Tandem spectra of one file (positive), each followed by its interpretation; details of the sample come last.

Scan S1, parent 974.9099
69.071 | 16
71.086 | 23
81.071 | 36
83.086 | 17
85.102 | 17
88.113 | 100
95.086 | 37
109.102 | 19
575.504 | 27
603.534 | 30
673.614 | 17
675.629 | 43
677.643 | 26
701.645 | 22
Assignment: Ion formula C62H120NO6+; adduct and structure open. Likely class: Glycerolipids. (p = 0.99). RT = 14.1 min.
Peak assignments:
701.645 C46H85O4+
677.643 C44H85O4+
675.629 C44H83O4+
673.614 C44H81O4+
603.534 C39H71O4+
575.504 C37H67O4+
109.102 C8H13+
95.086 C7H11+
85.102 C6H13+
83.086 C6H11+
81.071 C6H9+
71.086 C5H11+
69.071 C5H9+

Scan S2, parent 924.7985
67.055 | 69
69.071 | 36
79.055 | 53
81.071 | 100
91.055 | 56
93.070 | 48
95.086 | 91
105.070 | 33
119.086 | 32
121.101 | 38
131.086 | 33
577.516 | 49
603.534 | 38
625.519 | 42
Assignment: Ion formula C59H106NO6+; adduct and structure open. Likely class: Glycerolipids. (p = 1.00). RT = 14.2 min.
Peak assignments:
625.519 C41H69O4+
603.534 C39H71O4+
131.086 C10H11+
121.101 C9H13+
119.086 C9H11+
105.070 C8H9+
95.086 C7H11+
93.070 C7H9+
91.055 C7H7+
81.071 C6H9+
79.055 C6H7+
69.071 C5H9+
67.055 C5H7+

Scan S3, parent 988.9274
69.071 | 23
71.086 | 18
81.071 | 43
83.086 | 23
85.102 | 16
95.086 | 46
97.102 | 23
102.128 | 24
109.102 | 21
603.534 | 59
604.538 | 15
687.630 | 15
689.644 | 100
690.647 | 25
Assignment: Ion formula C63H122NO6+; adduct and structure open. Likely class: Glycerolipids. (p = 1.00). RT = 14.2 min.
Peak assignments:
689.644 C45H85O4+
687.630 C45H83O4+
603.534 C39H71O4+
109.102 C8H13+
97.102 C7H13+
95.086 C7H11+
85.102 C6H13+
83.086 C6H11+
81.071 C6H9+
71.086 C5H11+
69.071 C5H9+

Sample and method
Species: Homo sapiens
Run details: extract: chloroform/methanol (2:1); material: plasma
Title: Metabolic detection of malignant brain gliomas through lipidomic analysis
Keywords: Malignant brain gliomas, Lipidomics
